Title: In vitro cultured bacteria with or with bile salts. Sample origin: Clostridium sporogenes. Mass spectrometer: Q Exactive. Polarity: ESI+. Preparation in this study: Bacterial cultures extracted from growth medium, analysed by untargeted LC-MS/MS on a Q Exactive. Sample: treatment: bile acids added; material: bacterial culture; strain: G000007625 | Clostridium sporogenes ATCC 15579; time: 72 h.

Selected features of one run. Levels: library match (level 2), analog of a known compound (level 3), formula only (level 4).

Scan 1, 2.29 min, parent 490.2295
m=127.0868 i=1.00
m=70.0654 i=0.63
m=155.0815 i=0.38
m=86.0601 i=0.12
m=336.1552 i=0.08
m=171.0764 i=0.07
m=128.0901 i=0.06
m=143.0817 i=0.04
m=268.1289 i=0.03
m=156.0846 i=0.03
C23H32N5O7+; most likely C23H31N5O7 as [M+H]+. No structure assigned. Class: Polypeptides. Estimated probability 0.98.
Assigned peaks: 336.1552 = C16H22N3O5+; 171.0764 = C7H11N2O3+; 155.0815 = C7H11N2O2+; 143.0817 = C6H11N2O2+; 127.0868 = C6H11N2O+; 86.0601 = C4H8NO+; 70.0654 = C4H8N+
Structure candidates for C23H31N5O7 [M+H]+, most likely first: 21% NCC(=O)N1CCCC1C(=O)N1CC(O)CC1C(=O)NCC(=O)NC(Cc1ccccc1)C(=O)O (in silico); 79% not listed

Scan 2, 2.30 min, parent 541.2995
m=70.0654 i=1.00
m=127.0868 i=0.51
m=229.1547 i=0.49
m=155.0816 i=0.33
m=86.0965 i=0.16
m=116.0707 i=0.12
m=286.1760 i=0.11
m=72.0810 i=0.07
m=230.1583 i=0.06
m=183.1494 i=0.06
C24H41N6O8+; most likely C24H40N6O8 as [M+H]+. No structure assigned. Class: Polypeptides. Estimated probability 0.95.
Assigned peaks: 286.1760 = C13H24N3O4+; 229.1547 = C11H21N2O3+; 183.1494 = C10H19N2O+; 155.0816 = C7H11N2O2+; 127.0868 = C6H11N2O+; 116.0707 = C5H10NO2+; 86.0965 = C5H12N+; 72.0810 = C4H10N+; 70.0654 = C4H8N+

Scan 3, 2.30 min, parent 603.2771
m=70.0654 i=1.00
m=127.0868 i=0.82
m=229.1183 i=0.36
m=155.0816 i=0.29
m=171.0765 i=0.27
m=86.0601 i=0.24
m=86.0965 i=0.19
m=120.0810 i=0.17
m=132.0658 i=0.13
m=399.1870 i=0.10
C28H39N6O9+; most likely C28H38N6O9 as [M+H]+. No structure assigned. Class: Polypeptides. Estimated probability 0.98.
Assigned peaks: 399.1870 = C17H27N4O7+; 229.1183 = C10H17N2O4+; 171.0765 = C7H11N2O3+; 155.0816 = C7H11N2O2+; 132.0658 = C5H10NO3+; 127.0868 = C6H11N2O+; 120.0810 = C8H10N+; 86.0965 = C5H12N+; 86.0601 = C4H8NO+; 70.0654 = C4H8N+

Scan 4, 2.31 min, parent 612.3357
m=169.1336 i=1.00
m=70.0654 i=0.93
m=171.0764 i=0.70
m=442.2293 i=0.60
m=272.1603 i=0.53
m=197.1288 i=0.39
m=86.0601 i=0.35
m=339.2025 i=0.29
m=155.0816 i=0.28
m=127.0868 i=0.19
C27H46N7O9+; most likely C27H45N7O9 as [M+H]+. No structure assigned. Class: Polypeptides. Estimated probability 0.95.
Assigned peaks: 442.2293 = C19H32N5O7+; 272.1603 = C12H22N3O4+; 197.1288 = C10H17N2O2+; 171.0764 = C7H11N2O3+; 169.1336 = C9H17N2O+; 155.0816 = C7H11N2O2+; 127.0868 = C6H11N2O+; 86.0601 = C4H8NO+; 70.0654 = C4H8N+

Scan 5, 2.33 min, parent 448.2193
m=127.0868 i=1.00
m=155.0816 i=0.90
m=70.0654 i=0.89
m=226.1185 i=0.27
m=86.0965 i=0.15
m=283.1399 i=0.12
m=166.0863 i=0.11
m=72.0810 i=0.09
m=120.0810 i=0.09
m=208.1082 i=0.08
C21H30N5O6+; most likely C21H29N5O6 as [M+H]+. No structure assigned. Class: Polypeptides. Estimated probability 0.96.
Assigned peaks: 283.1399 = C12H19N4O4+; 226.1185 = C10H16N3O3+; 208.1082 = C10H14N3O2+; 166.0863 = C9H12NO2+; 155.0816 = C7H11N2O2+; 127.0868 = C6H11N2O+; 120.0810 = C8H10N+; 86.0965 = C5H12N+; 72.0810 = C4H10N+; 70.0654 = C4H8N+
Structure candidates for C21H29N5O6 [M+H]+, most likely first: 22% CC(NC(=O)C1CCCN1C(=O)CN)C(=O)NCC(=O)NC(Cc1ccccc1)C(=O)O (in silico); 78% not listed

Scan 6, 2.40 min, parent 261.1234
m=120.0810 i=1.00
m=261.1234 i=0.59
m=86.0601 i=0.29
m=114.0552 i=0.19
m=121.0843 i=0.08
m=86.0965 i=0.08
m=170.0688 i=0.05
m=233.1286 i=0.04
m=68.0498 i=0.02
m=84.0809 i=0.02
Tentative: cyclo(Phe-4-Hyp) (C14H16N2O3, [M+H]+), O=C1NC(Cc2ccccc2)C(=O)N2CC(O)CC12, or a close isomer. The spectrum does not separate it from cyclo(-L-Phe-D-6-Hyp) (O=C1C(Cc2ccccc2)NC(=O)C2(O)CCCN12). Compound class: Carboxylic acids and derivatives.
Assigned peaks: 261.1234 = C14H17N2O3+ precursor; 233.1286 = C13H17N2O2+ (CO lost); 120.0810 = C8H10N+; 114.0552 = C5H8NO2+

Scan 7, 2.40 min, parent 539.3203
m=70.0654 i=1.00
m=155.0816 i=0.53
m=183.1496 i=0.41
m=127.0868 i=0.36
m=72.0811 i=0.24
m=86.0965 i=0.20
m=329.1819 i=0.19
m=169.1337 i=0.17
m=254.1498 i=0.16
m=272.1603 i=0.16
C25H43N6O7+; most likely C25H42N6O7 as [M+H]+. No structure assigned. Class: Polypeptides. Estimated probability 0.97.
Assigned peaks: 329.1819 = C14H25N4O5+; 272.1603 = C12H22N3O4+; 254.1498 = C12H20N3O3+; 183.1496 = C10H19N2O+; 169.1337 = C9H17N2O+; 155.0816 = C7H11N2O2+; 127.0868 = C6H11N2O+; 86.0965 = C5H12N+; 72.0811 = C4H10N+; 70.0654 = C4H8N+

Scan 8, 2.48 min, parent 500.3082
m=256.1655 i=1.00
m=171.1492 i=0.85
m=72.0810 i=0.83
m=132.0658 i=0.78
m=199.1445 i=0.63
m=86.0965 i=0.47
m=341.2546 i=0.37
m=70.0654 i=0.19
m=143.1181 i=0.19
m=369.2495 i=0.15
C23H42N5O7+; most likely C23H41N5O7 as [M+H]+. No structure assigned. Estimated probability 0.99.
Assigned peaks: 369.2495 = C18H33N4O4+; 341.2546 = C17H33N4O3+; 256.1655 = C12H22N3O3+; 199.1445 = C10H19N2O2+; 171.1492 = C9H19N2O+; 143.1181 = C7H15N2O+; 132.0658 = C5H10NO3+; 86.0965 = C5H12N+; 72.0810 = C4H10N+; 70.0654 = C4H8N+

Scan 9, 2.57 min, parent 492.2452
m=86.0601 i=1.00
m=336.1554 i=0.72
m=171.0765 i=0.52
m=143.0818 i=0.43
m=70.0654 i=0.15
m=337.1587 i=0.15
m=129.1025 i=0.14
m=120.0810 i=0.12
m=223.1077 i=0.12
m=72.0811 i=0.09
C23H34N5O7+; most likely C23H33N5O7 as [M+H]+. No structure assigned. Class: Carboxylic acids and derivatives. Estimated probability 0.97.
Assigned peaks: 336.1554 = C16H22N3O5+; 223.1077 = C11H15N2O3+; 171.0765 = C7H11N2O3+; 143.0818 = C6H11N2O2+; 129.1025 = C6H13N2O+; 120.0810 = C8H10N+; 86.0601 = C4H8NO+; 72.0811 = C4H10N+; 70.0654 = C4H8N+
Structure candidates for C23H33N5O7 [M+H]+, most likely first: 19% CC(C)C(NC(=O)CN)C(=O)N1CC(O)CC1C(=O)NCC(=O)NC(Cc1ccccc1)C(=O)O (in silico); 81% not listed

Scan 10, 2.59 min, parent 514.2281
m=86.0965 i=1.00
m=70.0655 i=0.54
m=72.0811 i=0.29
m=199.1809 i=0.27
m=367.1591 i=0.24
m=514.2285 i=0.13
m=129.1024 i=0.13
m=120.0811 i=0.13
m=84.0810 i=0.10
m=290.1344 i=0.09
C23H33N5NaO7+; most likely C23H33N5O7 as [M+Na]+. No structure assigned. Class: Carboxylic acids and derivatives. This ion alone may not settle the call. Estimated probability 0.92.
Assigned peaks: 514.2285 = C23H33N5NaO7+ precursor; 367.1591 = C14H24N4NaO6+; 290.1344 = C11H20N3O6+; 199.1809 = C11H23N2O+; 129.1024 = C6H13N2O+; 120.0811 = C8H10N+; 86.0965 = C5H12N+; 84.0810 = C5H10N+; 72.0811 = C4H10N+; 70.0655 = C4H8N+

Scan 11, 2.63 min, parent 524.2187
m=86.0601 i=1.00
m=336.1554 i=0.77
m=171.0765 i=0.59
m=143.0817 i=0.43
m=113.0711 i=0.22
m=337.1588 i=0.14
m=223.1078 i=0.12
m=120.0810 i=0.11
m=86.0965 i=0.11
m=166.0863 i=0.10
C23H34N5O7S+; most likely C23H33N5O7S as [M+H]+. No structure assigned. Estimated probability 0.91.
Assigned peaks: 336.1554 = C16H22N3O5+; 223.1078 = C11H15N2O3+; 171.0765 = C7H11N2O3+; 166.0863 = C9H12NO2+; 143.0817 = C6H11N2O2+; 120.0810 = C8H10N+; 113.0711 = C5H9N2O+; 86.0965 = C5H12N+; 86.0601 = C4H8NO+
Structure candidates for C23H33N5O7S [M+H]+, most likely first: 22% CSCCC(NC(=O)CN)C(=O)N1CC(O)CC1C(=O)NCC(=O)NC(Cc1ccccc1)C(=O)O (in silico); 78% not listed

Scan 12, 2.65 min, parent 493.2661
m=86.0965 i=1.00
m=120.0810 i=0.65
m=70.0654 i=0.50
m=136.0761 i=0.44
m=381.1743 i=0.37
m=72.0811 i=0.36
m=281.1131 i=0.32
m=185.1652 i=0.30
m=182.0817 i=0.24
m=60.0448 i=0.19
C24H37N4O7+; most likely C24H36N4O7 as [M+H]+. No structure assigned. Class: Polypeptides. Estimated probability 0.94.
Assigned peaks: 281.1131 = C13H17N2O5+; 185.1652 = C10H21N2O+; 182.0817 = C9H12NO3+; 136.0761 = C8H10NO+; 120.0810 = C8H10N+; 86.0965 = C5H12N+; 72.0811 = C4H10N+; 70.0654 = C4H8N+; 60.0448 = C2H6NO+
Structure candidates for C24H36N4O7 [M+H]+, most likely first: 15% CC(C)CC(NC(=O)C(N)C(C)C)C(=O)NC(CC(=O)O)C(=O)NC(Cc1ccccc1)C(=O)O (in silico); 85% not listed

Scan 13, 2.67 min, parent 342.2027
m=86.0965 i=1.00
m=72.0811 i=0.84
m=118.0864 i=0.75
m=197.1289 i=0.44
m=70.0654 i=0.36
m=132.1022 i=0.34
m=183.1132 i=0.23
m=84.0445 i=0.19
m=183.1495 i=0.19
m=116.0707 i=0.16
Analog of Pyroglutamylvaline (CC(C)C(NC(=O)C1CCC(=O)N1)C(=O)O); mass difference +113.0841, +C6H11NO. That gives C16H27N3O5 ([M+H]+). The scaffold is a hypothesis.
Assigned peaks: 197.1289 = C10H17N2O2+; 183.1495 = C10H19N2O+; 183.1132 = C9H15N2O2+; 118.0864 = C5H12NO2+; 116.0707 = C5H10NO2+; 86.0965 = C5H12N+; 84.0445 = C4H6NO+; 72.0811 = C4H10N+; 70.0654 = C4H8N+

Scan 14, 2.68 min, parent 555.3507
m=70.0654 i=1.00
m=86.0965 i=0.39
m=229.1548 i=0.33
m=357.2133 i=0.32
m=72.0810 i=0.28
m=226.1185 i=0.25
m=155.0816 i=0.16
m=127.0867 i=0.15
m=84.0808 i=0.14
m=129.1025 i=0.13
C26H47N6O7+; most likely C26H46N6O7 as [M+H]+. No structure assigned. Estimated probability 0.96.
Assigned peaks: 357.2133 = C16H29N4O5+; 229.1548 = C11H21N2O3+; 226.1185 = C10H16N3O3+; 155.0816 = C7H11N2O2+; 129.1025 = C6H13N2O+; 127.0867 = C6H11N2O+; 86.0965 = C5H12N+; 84.0808 = C5H10N+; 72.0810 = C4H10N+; 70.0654 = C4H8N+

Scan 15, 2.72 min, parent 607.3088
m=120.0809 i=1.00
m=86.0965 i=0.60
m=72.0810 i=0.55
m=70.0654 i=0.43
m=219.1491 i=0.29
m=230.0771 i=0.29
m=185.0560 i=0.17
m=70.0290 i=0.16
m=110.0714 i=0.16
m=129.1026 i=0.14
C28H43N6O9+; most likely C28H42N6O9 as [M+H]+. No structure assigned. Estimated probability 0.91.
Assigned peaks: 230.0771 = C8H12N3O5+; 219.1491 = C13H19N2O+; 185.0560 = C7H9N2O4+; 129.1026 = C6H13N2O+; 120.0809 = C8H10N+; 110.0714 = C5H8N3+; 86.0965 = C5H12N+; 72.0810 = C4H10N+; 70.0654 = C4H8N+; 70.0290 = C3H4NO+
Structure candidates for C28H42N6O9 [M+H]+, most likely first: 7% CCC(C)C(NC(=O)C(CC(=O)O)NC(=O)C(CC(N)=O)NC(=O)C(NC(=O)C(N)Cc1ccccc1)C(C)C)C(=O)O (in silico); 4% CC(C)CC(NC(=O)C(CC(=O)O)NC(=O)C(CC(N)=O)NC(=O)C(NC(=O)C(N)Cc1ccccc1)C(C)C)C(=O)O (in silico); 89% not listed

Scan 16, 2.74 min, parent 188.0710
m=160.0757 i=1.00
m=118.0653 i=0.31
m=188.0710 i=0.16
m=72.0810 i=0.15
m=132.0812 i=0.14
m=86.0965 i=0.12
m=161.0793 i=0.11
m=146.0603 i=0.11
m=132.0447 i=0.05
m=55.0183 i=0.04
Composition C11H10NO2+; not identified further. Estimated probability 1.00.
Assigned peaks: 188.0710 = C11H10NO2+ precursor; 160.0757 = C10H10NO+ (CO lost); 146.0603 = C9H8NO+ (C2H2O lost); 132.0812 = C9H10N+ (C2O2 lost); 132.0447 = C8H6NO+ (C3H4O lost); 118.0653 = C8H8N+ (C3H2O2 lost)

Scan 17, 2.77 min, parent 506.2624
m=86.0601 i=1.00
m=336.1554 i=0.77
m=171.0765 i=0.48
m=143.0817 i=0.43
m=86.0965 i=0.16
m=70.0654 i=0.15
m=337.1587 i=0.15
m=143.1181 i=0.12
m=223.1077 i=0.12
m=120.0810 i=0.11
C24H36N5O7+; most likely C24H35N5O7 as [M+H]+. No structure assigned. Class: Carboxylic acids and derivatives. Estimated probability 0.97.
Assigned peaks: 336.1554 = C16H22N3O5+; 223.1077 = C11H15N2O3+; 171.0765 = C7H11N2O3+; 143.1181 = C7H15N2O+; 143.0817 = C6H11N2O2+; 120.0810 = C8H10N+; 86.0965 = C5H12N+; 86.0601 = C4H8NO+; 70.0654 = C4H8N+
Structure candidates for C24H35N5O7 [M+H]+, most likely first: 7% CC(C)CC(NC(=O)CN)C(=O)N1CC(O)CC1C(=O)NCC(=O)NC(Cc1ccccc1)C(=O)O (in silico); 3% CCC(C)C(NC(=O)CN)C(=O)N1CC(O)CC1C(=O)NCC(=O)NC(Cc1ccccc1)C(=O)O (in silico); 90% not listed

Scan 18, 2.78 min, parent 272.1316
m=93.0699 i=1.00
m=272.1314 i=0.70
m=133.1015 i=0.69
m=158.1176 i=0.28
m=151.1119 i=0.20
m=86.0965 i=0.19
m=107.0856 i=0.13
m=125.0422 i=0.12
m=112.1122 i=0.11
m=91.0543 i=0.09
Best ion formula, uncertain: C13H22NO3S+. Estimated probability 0.78.
Assigned peaks: 272.1314 = C13H22NO3S+ precursor; 158.1176 = C8H16NO2+; 151.1119 = C10H15O+; 133.1015 = C10H13+; 125.0422 = C7H9S+; 112.1122 = C7H14N+; 107.0856 = C8H11+; 93.0699 = C7H9+; 91.0543 = C7H7+; 86.0965 = C5H12N+

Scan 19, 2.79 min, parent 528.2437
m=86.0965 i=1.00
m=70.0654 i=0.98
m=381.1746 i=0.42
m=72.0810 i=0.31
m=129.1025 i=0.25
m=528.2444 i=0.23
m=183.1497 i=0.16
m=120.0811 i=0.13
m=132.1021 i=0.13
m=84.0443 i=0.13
C24H35N5NaO7+; most likely C24H35N5O7 as [M+Na]+. No structure assigned. Class: Carboxylic acids and derivatives. This ion alone may not settle the call. Estimated probability 0.93.
Assigned peaks: 528.2444 = C24H35N5NaO7+ precursor; 381.1746 = C15H26N4NaO6+; 183.1497 = C10H19N2O+; 132.1021 = C6H14NO2+; 129.1025 = C6H13N2O+; 120.0811 = C8H10N+; 86.0965 = C5H12N+; 84.0443 = C4H6NO+; 72.0810 = C4H10N+; 70.0654 = C4H8N+

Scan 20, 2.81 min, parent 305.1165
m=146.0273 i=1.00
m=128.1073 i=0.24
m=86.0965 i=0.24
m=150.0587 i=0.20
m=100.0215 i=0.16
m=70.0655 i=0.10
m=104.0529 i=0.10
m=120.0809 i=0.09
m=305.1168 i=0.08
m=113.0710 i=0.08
C12H21N2O5S+; most likely C12H20N2O5S as [M+H]+. No structure assigned. Class: Carboxylic acids and derivatives. Estimated probability 0.92.
Assigned peaks: 305.1168 = C12H21N2O5S+ precursor; 150.0587 = C5H12NO2S+; 146.0273 = C5H8NO2S+; 128.1073 = C7H14NO+; 120.0809 = C8H10N+; 113.0710 = C5H9N2O+; 104.0529 = C4H10NS+; 100.0215 = C4H6NS+; 86.0965 = C5H12N+; 70.0655 = C4H8N+

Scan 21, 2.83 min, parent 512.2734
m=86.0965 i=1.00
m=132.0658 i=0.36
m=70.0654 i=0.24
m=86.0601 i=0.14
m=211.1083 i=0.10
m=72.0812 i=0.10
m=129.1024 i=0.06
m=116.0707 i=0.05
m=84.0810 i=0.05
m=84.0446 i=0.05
C23H38N5O8+; most likely C23H37N5O8 as [M+H]+. No structure assigned. Estimated probability 0.92.
Assigned peaks: 211.1083 = C10H15N2O3+; 132.0658 = C5H10NO3+; 129.1024 = C6H13N2O+; 116.0707 = C5H10NO2+; 86.0965 = C5H12N+; 86.0601 = C4H8NO+; 84.0810 = C5H10N+; 84.0446 = C4H6NO+; 72.0812 = C4H10N+; 70.0654 = C4H8N+

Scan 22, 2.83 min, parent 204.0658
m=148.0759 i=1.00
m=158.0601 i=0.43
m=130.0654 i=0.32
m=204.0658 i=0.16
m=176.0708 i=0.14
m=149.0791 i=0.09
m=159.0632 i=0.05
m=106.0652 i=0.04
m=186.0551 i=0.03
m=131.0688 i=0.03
C11H10NO3+; most likely C11H9NO3 as [M+H]+. No structure assigned. Estimated probability 0.80.
Assigned peaks: 204.0658 = C11H10NO3+ precursor; 176.0708 = C10H10NO2+ (CO lost); 158.0601 = C10H8NO+ (CH2O2 lost); 148.0759 = C9H10NO+ (C2O2 lost); 130.0654 = C9H8N+ (C2H2O3 lost)
Structure candidates for C11H9NO3 [M+H]+, most likely first: 18% Indole-3-pyrubate, O=C(O)C(=O)Cc1c[nH]c2ccccc12; 82% not listed

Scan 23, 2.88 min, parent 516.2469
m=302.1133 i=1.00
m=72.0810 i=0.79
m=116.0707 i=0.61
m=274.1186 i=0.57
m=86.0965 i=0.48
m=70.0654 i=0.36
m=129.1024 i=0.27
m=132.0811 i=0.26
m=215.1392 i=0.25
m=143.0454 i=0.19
C25H34N5O7+; most likely C25H33N5O7 as [M+H]+. No structure assigned. Class: Polypeptides. Estimated probability 0.96.
Assigned peaks: 302.1133 = C15H16N3O4+; 274.1186 = C14H16N3O3+; 215.1392 = C10H19N2O3+; 143.0454 = C5H7N2O3+; 132.0811 = C9H10N+; 129.1024 = C6H13N2O+; 116.0707 = C5H10NO2+; 86.0965 = C5H12N+; 72.0810 = C4H10N+; 70.0654 = C4H8N+
Structure candidates for C25H33N5O7 [M+H]+, most likely first: 22% CC(C)C(NC(=O)C(Cc1c[nH]c2ccccc12)NC(=O)C(N)CC(=O)O)C(=O)N1CCCC1C(=O)O (in silico); 78% not listed

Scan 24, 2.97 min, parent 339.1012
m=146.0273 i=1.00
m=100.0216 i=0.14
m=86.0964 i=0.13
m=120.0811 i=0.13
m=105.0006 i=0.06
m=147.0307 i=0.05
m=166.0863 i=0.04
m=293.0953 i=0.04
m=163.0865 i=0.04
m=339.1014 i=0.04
C15H19N2O5S+; most likely C15H18N2O5S as [M+H]+. No structure assigned. Class: Carboxylic acids and derivatives. Estimated probability 0.97.
Assigned peaks: 339.1014 = C15H19N2O5S+ precursor; 146.0273 = C5H8NO2S+; 120.0811 = C8H10N+; 105.0006 = C3H5O2S+; 100.0216 = C4H6NS+; 86.0964 = C5H12N+
Structure candidates for C15H18N2O5S [M+H]+, most likely first: 19% CC1(C(=O)NC(Cc2ccccc2)C(=O)O)NC(C(=O)O)CS1 (in silico); 3% O=C(O)C(Cc1ccccc1)NC(=O)C1CSCC(C(=O)O)N1 (in silico); 78% not listed

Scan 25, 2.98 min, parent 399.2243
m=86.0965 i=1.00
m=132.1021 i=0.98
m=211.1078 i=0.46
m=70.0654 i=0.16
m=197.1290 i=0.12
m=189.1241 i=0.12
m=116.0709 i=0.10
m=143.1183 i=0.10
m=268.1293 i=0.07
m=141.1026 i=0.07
C18H31N4O6+; most likely C18H30N4O6 as [M+H]+. No structure assigned. Estimated probability 0.95.
Assigned peaks: 268.1293 = C12H18N3O4+; 211.1078 = C10H15N2O3+; 197.1290 = C10H17N2O2+; 189.1241 = C8H17N2O3+; 143.1183 = C7H15N2O+; 141.1026 = C7H13N2O+; 132.1021 = C6H14NO2+; 116.0709 = C5H10NO2+; 86.0965 = C5H12N+; 70.0654 = C4H8N+

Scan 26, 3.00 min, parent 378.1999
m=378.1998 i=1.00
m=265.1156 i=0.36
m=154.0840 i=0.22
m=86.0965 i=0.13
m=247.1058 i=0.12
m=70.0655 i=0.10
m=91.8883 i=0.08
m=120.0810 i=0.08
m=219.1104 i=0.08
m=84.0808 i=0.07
C17H29N3NaO5+; most likely C17H29N3O5 as [M+Na]+. No structure assigned. Estimated probability 0.94.
Assigned peaks: 378.1998 = C17H29N3NaO5+ precursor; 265.1156 = C11H18N2NaO4+; 247.1058 = C11H16N2NaO3+; 219.1104 = C10H16N2NaO2+; 154.0840 = C6H13NNaO2+; 120.0810 = C8H10N+; 86.0965 = C5H12N+; 84.0808 = C5H10N+; 70.0655 = C4H8N+

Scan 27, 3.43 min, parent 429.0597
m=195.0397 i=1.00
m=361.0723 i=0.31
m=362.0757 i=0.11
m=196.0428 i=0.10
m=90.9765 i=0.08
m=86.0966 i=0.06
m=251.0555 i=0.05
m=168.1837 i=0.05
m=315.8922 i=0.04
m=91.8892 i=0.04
Unknown.

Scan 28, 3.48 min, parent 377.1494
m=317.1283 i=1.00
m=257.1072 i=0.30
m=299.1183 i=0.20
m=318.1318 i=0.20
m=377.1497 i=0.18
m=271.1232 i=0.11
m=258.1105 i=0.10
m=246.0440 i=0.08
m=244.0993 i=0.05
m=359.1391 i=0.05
C22H21N2O4+; most likely C22H20N2O4 as [M+H]+. No structure assigned. Class: Indoles and derivatives. Estimated probability 0.95.
Assigned peaks: 377.1497 = C22H21N2O4+ precursor; 359.1391 = C22H19N2O3+ (H2O lost); 317.1283 = C20H17N2O2+ (C2H4O2 lost); 299.1183 = C20H15N2O+ (C2H6O3 lost); 271.1232 = C19H15N2+; 257.1072 = C18H13N2+
Structure candidates for C22H20N2O4 [M+H]+, most likely first: 11% O=C(O)CCc1c(-c2[nH]c3ccccc3c2CCC(=O)O)[nH]c2ccccc12 (in silico); 89% not listed

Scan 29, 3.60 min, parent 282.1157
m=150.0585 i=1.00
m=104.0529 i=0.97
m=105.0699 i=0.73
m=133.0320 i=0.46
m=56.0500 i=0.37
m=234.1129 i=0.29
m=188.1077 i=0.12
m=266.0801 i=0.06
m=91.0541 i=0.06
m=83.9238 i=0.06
C14H20NO3S+; most likely C14H19NO3S as [M+H]+. No structure assigned. Class: Carboxylic acids and derivatives. Estimated probability 0.99.
Assigned peaks: 234.1129 = C13H16NO3+ (CH4S lost); 188.1077 = C12H14NO+ (C2H6O2S lost); 150.0585 = C5H12NO2S+; 133.0320 = C5H9O2S+; 105.0699 = C8H9+; 104.0529 = C4H10NS+; 91.0541 = C7H7+; 56.0500 = C3H6N+

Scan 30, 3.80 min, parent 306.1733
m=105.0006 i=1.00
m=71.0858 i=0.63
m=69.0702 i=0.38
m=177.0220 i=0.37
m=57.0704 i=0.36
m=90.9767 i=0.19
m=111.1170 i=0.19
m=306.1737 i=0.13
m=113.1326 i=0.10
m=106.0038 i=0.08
Composition C14H28NO4S+; not identified further. Class: Carboxylic acids and derivatives. Estimated probability 1.00.
Assigned peaks: 306.1737 = C14H28NO4S+ precursor; 177.0220 = C6H9O4S+; 113.1326 = C8H17+; 111.1170 = C8H15+; 105.0006 = C3H5O2S+; 71.0858 = C5H11+; 69.0702 = C5H9+; 57.0704 = C4H9+
